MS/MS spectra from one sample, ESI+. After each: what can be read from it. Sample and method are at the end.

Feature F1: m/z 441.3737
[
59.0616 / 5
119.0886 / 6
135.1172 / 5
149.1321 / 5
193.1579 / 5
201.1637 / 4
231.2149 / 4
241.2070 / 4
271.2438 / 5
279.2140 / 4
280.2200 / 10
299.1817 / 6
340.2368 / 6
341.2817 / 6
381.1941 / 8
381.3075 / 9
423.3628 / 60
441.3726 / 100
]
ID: The ion is C30H49O2+. Confidence 0.98. Retention time: 2.3 min.
Peaks: 441.3726: C30H49O2+ (precursor); 423.3628: C30H47O+ loss of H2O; 341.2817: C24H37O+ loss of C6H12O; 280.2200: C21H28+•; 201.1637: C15H21+; 193.1579: C13H21O+; 149.1321: C11H17+; 135.1172: C10H15+

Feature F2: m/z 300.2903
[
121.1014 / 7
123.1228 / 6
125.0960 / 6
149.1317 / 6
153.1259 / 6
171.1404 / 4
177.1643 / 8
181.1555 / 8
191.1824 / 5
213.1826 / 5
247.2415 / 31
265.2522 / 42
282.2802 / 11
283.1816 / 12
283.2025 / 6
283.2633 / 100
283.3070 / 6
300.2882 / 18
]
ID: The ion is C18H38NO2+. Confidence 1.00. Retention time: 3.0 min.
Peaks: 300.2882: C18H38NO2+ (precursor); 283.2633: C18H35O2+ loss of NH3; 282.2802: C18H36NO+ loss of H2O; 265.2522: C18H33O+ loss of H2O + NH3; 247.2415: C18H31+ loss of 2 H2O + NH3; 149.1317: C11H17+ loss of C7H21NO2; 125.0960: C8H13O+ loss of C10H25NO; 121.1014: C9H13+ loss of C9H25NO2

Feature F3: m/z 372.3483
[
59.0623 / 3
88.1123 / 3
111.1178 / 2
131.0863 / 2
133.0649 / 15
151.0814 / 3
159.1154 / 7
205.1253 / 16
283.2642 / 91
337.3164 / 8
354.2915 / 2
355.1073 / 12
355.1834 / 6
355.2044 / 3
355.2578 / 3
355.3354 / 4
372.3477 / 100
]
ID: The ion is C22H46NO3+. Confidence 0.97. Retention time: 1.8 min.
Peaks: 372.3477: C22H46NO3+ (precursor); 283.2642: C18H35O2+ loss of C4H11NO
Possible structures for C22H46NO3 [M]+ (probability): 2-hexadecanoyloxyethyl-(2-hydroxyethyl)-dimethylazanium, CCCCCCCCCCCCCCCC(=O)OCC[N+](C)(C)CCO, p=0.30; something else, p=0.70

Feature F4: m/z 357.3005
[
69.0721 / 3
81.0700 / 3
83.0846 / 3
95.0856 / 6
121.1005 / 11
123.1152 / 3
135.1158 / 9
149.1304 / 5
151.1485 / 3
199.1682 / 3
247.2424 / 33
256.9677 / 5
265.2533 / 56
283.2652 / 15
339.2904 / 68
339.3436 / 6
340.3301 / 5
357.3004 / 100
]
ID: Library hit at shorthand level: MG 18:1 | C21H40O4 | [M+H]+. Retention time: 2.9 min.
Peaks: 357.3004: C21H41O4+ (precursor); 339.2904: C21H39O3+ loss of H2O; 265.2533: C18H33O+ loss of C3H8O3; 247.2424: C18H31+ loss of C3H10O4; 151.1485: C11H19+; 135.1158: C10H15+; 121.1005: C9H13+; 95.0856: C7H11+; 83.0846: C6H11+; 81.0700: C6H9+

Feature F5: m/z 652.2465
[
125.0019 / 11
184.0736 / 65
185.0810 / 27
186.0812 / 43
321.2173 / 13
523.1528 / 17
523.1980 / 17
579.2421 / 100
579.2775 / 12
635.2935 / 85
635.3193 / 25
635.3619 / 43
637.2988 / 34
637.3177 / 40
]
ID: Unknown. Retention time: 2.6 min.

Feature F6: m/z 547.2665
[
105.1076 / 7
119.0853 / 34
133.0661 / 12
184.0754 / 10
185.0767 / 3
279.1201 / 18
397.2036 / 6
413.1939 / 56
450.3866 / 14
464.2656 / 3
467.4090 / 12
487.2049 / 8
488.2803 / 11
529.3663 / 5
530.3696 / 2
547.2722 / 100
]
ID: No annotation. Retention time: 1.9 min.

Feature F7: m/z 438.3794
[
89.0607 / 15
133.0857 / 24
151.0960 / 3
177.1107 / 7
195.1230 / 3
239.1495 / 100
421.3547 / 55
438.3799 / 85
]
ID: C23H52NO6+; most likely C23H48O6 as [M+NH4]+. No structure assigned. Confidence 0.98. Retention time: 2.1 min.
Peaks: 438.3799: C23H52NO6+ (precursor); 421.3547: C23H49O6+ loss of NH3; 239.1495: C10H23O6+ loss of C13H29N
Possible structures for C23H48O6 [M+NH4]+ (probability): 2-[2-[2-[2-(2-tridecoxyethoxy)ethoxy]ethoxy]ethoxy]ethanol, CCCCCCCCCCCCCOCCOCCOCCOCCOCCO, p=0.20; CCCCCCCCCCCC(C)OCCOCCOCCOCCOCCO (in silico), p=0.08; CC(C)CC(C)CCCC(C)CCOCCOCCOCCOCCOCCO, p=0.03; something else, p=0.69

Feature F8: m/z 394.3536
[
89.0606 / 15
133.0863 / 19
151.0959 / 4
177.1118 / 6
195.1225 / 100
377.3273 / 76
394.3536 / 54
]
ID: C21H48NO5+; most likely C21H44O5 as [M+NH4]+. No structure assigned. Confidence 0.95. Retention time: 2.2 min.
Peaks: 394.3536: C21H48NO5+ (precursor); 377.3273: C21H45O5+ loss of NH3; 195.1225: C8H19O5+ loss of C13H29N
Possible structures for C21H44O5 [M+NH4]+ (probability): 2-[2-[2-(2-tridecoxyethoxy)ethoxy]ethoxy]ethanol, CCCCCCCCCCCCCOCCOCCOCCOCCO, p=0.26; 2-[2-[2-[2-(11-methyldodecoxy)ethoxy]ethoxy]ethoxy]ethanol, CC(C)CCCCCCCCCCOCCOCCOCCOCCO, p=0.03; something else, p=0.71

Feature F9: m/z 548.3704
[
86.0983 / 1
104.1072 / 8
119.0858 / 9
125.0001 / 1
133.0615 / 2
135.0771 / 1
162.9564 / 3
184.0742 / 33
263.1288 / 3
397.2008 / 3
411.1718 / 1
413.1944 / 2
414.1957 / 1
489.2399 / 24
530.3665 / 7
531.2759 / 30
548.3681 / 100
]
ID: Level 3: LPC 20:2 | C28H54NO7P | [M+H]+. Retention time: 1.9 min.
Peaks: 548.3681: C28H55NO7P+ (precursor); 263.1288: C15H19O4+; 184.0742: C5H15NO4P+; 119.0858: C9H11+; 104.1072: C5H14NO+

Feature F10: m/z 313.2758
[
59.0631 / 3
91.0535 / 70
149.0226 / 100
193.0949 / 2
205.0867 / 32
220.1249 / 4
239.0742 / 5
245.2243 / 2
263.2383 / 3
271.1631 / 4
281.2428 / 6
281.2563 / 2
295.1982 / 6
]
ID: No annotation. Retention time: 2.5 min.

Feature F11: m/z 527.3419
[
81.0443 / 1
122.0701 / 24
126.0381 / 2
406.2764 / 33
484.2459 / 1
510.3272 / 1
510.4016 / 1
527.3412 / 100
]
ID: C30H47N4O2S+; most likely C30H47N4O2S as [M]+. No structure assigned. Class: Diazines. Confidence 0.94. Retention time: 1.7 min.
Peaks: 527.3412: C30H47N4O2S+ (precursor); 126.0381: C6H8NS+
Possible structures for C30H47N4O2S [M]+ (probability): CCCCCC=CCC=CCCCCCCCC(=O)OCCc1sc[n+](Cc2cnc(C)nc2N)c1C (in silico), p=0.13; CCCCCC=CCC=CCCCCCCCC(=O)Nc1nc(C)ncc1C[n+]1csc(CCO)c1C (in silico), p=0.06; something else, p=0.81

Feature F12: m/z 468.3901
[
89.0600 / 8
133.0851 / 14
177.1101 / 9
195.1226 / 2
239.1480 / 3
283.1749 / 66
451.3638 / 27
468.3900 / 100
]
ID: C24H54NO7+; most likely C24H50O7 as [M+NH4]+. No structure assigned. Class: Organooxygen compounds. Confidence 0.98. Retention time: 1.7 min.
Peaks: 468.3900: C24H54NO7+ (precursor); 451.3638: C24H51O7+ loss of NH3; 283.1749: C12H27O7+ loss of C12H27N
Possible structures for C24H50O7 [M+NH4]+ (probability): Hexaethylene glycol monododecyl ether, CCCCCCCCCCCCOCCOCCOCCOCCOCCOCCO, p=0.45; CCCCCCCCCCC(C)OCCOCCOCCOCCOCCOCCO (in silico), p=0.04; CCCCCCCC(CCCC)OCCOCCOCCOCCOCCOCCO, p=0.03; something else, p=0.48

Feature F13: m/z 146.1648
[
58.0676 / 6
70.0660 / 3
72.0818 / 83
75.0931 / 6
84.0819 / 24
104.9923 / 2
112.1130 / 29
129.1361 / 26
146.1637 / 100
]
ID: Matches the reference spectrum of spermidine. Formula C7H19N3, ion [M+H]+, structure NCCCCNCCCN. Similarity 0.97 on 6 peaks. Retention time: 2.9 min.
Peaks: 146.1637: C7H20N3+ (precursor); 72.0818: C4H10N+ (*CCCCN)

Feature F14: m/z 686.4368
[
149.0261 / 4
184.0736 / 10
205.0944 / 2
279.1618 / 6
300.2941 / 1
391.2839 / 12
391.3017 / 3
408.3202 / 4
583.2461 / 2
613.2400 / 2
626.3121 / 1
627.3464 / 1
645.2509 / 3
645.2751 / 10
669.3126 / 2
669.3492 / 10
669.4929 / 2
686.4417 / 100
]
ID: Unassigned. Retention time: 2.4 min.

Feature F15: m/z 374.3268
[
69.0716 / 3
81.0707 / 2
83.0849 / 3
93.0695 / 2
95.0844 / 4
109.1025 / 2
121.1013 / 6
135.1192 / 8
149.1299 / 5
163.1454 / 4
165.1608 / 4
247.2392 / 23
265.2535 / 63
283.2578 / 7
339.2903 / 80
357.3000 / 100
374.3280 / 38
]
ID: [M+NH4]+ of MG 18:1, C21H40O4. Confidence 0.91. Retention time: 3.0 min.
Peaks: 374.3280: C21H44NO4+ (precursor); 357.3000: C21H41O4+ loss of NH3; 339.2903: C21H39O3+ loss of H2O + NH3; 265.2535: C18H33O+ loss of C3H11NO3; 121.1013: C9H13+

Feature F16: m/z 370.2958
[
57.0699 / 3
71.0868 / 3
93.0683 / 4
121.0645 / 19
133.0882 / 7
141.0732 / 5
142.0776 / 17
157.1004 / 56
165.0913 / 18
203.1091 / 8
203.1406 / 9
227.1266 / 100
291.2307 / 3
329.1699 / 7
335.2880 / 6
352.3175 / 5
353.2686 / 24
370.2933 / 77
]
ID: C21H40NO4+; most likely C21H36O4 as [M+NH4]+. No structure assigned. Confidence 0.98. Retention time: 1.6 min.
Peaks: 370.2933: C21H40NO4+ (precursor); 353.2686: C21H37O4+ loss of NH3; 227.1266: C12H19O4+ loss of C9H21N; 165.0913: C10H13O2+; 157.1004: C12H13+; 142.0776: C11H10+•; 121.0645: C8H9O+
Possible structures for C21H36O4 [M+NH4]+ (probability): CCCCCCC(C)(C)c1ccc(OCCOCCOCCO)cc1, p=0.38; something else, p=0.62

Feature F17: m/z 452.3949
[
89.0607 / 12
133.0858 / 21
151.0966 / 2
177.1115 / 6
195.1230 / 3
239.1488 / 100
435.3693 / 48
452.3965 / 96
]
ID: C24H54NO6+; most likely C24H50O6 as [M+NH4]+. No structure assigned. Confidence 0.98. Retention time: 2.5 min.
Peaks: 452.3965: C24H54NO6+ (precursor); 435.3693: C24H51O6+ loss of NH3; 239.1488: C10H23O6+
Possible structures for C24H50O6 [M+NH4]+ (probability): CCCCCCCCCCCCCCOCCOCCOCCOCCOCCO, p=0.43; CCCCCCCCCCCCC(C)OCCOCCOCCOCCOCCO (in silico), p=0.05; something else, p=0.52

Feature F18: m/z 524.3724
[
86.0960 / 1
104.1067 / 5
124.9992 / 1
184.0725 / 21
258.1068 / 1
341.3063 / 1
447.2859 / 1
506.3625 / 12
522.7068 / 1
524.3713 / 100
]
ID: lysophosphatidylcholine; LPC 18:0; C26H54NO7P; [M+H]+. Retention time: 2.4 min.
Peaks: 524.3713: C26H55NO7P+ (precursor); 506.3625: C26H53NO6P+ loss of H2O; 341.3063: C21H41O3+ loss of C5H14NO4P; 184.0725: C5H15NO4P+; 124.9992: C2H6O4P+; 104.1067: C5H14NO+

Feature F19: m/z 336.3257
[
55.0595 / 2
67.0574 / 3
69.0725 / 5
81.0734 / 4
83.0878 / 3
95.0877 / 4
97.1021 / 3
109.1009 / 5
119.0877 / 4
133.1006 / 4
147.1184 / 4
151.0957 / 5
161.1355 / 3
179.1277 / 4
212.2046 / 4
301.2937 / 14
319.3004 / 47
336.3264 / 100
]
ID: The ion is C22H42NO+. Confidence 0.98. Retention time: 2.0 min.
Peaks: 336.3264: C22H42NO+ (precursor); 319.3004: C22H39O+ loss of NH3; 133.1006: C10H13+; 109.1009: C8H13+; 97.1021: C7H13+

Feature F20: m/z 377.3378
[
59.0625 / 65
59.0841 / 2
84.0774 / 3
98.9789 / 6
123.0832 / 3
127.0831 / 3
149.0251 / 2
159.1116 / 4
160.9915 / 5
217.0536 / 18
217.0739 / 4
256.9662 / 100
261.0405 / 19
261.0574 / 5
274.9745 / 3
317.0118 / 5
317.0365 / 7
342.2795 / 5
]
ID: No annotation. Retention time: 1.9 min.

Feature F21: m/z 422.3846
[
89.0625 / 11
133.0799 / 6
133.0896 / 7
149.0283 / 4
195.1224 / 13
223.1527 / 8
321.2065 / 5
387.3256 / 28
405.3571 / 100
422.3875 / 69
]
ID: Not annotated. Retention time: 3.1 min.

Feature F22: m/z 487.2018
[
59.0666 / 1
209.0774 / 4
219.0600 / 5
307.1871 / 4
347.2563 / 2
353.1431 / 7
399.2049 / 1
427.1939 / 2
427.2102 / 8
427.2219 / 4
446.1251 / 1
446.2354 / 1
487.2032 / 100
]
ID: No confident match or formula. Retention time: 2.3 min.

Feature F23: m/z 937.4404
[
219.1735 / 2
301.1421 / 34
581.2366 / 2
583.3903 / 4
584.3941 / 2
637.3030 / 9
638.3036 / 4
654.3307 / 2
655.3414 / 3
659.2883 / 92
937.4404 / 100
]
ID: No confident match or formula. Retention time: 2.6 min.

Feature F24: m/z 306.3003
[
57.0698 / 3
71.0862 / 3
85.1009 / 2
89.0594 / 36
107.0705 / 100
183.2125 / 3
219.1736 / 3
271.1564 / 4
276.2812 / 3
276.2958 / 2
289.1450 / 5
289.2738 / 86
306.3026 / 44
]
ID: C17H40NO3+; most likely C17H36O3 as [M+NH4]+. No structure assigned. Class: Organooxygen compounds. Confidence 0.95. Retention time: 2.3 min.
Peaks: 306.3026: C17H40NO3+ (precursor); 289.2738: C17H37O3+ loss of NH3; 107.0705: C4H11O3+ loss of C13H29N
Possible structures for C17H36O3 [M+NH4]+ (probability): 2-(2-tridecoxyethoxy)ethanol, CCCCCCCCCCCCCOCCOCCO, p=0.44; 2-[2-(11-methyldodecoxy)ethoxy]ethanol, CC(C)CCCCCCCCCCOCCOCCO, p=0.03; something else, p=0.53

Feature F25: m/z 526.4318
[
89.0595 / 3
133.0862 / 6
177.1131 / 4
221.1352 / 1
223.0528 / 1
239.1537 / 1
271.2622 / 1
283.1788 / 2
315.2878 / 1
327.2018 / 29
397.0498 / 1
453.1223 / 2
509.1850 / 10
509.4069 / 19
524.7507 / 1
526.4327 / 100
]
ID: C27H60NO8+; most likely C27H56O8 as [M+NH4]+. No structure assigned. Class: Organooxygen compounds. Confidence 0.92. Retention time: 2.1 min.
Peaks: 526.4327: C27H60NO8+ (precursor); 509.4069: C27H57O8+ loss of NH3; 327.2018: C14H31O8+ loss of C13H29N; 271.2622: C17H35O2+

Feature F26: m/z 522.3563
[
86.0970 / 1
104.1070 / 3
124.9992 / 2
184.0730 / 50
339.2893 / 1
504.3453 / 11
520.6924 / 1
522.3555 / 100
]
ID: [M+H]+ of LPC 18:1, C26H52NO7P (rule-based lipid annotation). Retention time: 1.7 min.
Peaks: 522.3555: C26H53NO7P+ (precursor); 504.3453: C26H51NO6P+ loss of H2O; 184.0730: C5H15NO4P+; 104.1070: C5H14NO+

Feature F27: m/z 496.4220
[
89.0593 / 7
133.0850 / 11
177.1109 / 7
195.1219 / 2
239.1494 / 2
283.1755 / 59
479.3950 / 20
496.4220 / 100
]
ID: C26H58NO7+; most likely C26H54O7 as [M+NH4]+. No structure assigned. Confidence 0.99. Retention time: 2.4 min.
Peaks: 496.4220: C26H58NO7+ (precursor); 479.3950: C26H55O7+ loss of NH3; 283.1755: C12H27O7+
Possible structures for C26H54O7 [M+NH4]+ (probability): 3,6,9,12,15,18-Hexaoxadotriacontan-1-ol, CCCCCCCCCCCCCCOCCOCCOCCOCCOCCOCCO, p=0.30; CCCCCCCCCCCCC(C)OCCOCCOCCOCCOCCOCCO (in silico), p=0.07; something else, p=0.63

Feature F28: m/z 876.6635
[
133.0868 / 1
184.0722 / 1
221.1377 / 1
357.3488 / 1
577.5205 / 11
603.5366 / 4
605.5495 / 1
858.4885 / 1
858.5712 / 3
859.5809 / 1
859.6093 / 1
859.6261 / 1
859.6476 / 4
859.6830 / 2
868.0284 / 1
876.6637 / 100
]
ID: Unassigned. Retention time: 3.1 min.

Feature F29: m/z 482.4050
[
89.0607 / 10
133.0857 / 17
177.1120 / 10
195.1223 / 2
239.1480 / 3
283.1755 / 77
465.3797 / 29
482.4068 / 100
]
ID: C25H56NO7+; most likely C25H52O7 as [M+NH4]+. No structure assigned. Confidence 0.94. Retention time: 2.0 min.
Peaks: 482.4068: C25H56NO7+ (precursor); 465.3797: C25H53O7+ loss of NH3; 283.1755: C12H27O7+ loss of C13H29N; 239.1480: C10H23O6+
Possible structures for C25H52O7 [M+NH4]+ (probability): CCCCCCCCCCCCCOCCOCCOCCOCCOCCOCCO, p=0.22; CCCCCCCCCCCC(C)OCCOCCOCCOCCOCCOCCO (in silico), p=0.10; something else, p=0.68

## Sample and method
Sample origin: Homo sapiens
Treatment: BSA-oleic acid
Material: cells
Dose: 200 uM
Time: 24 hours
Medium: delipidated serum DMEM
Genotype: empty vector
Strain: HuH-7_Lok
Method: positive mode QTOF
Study: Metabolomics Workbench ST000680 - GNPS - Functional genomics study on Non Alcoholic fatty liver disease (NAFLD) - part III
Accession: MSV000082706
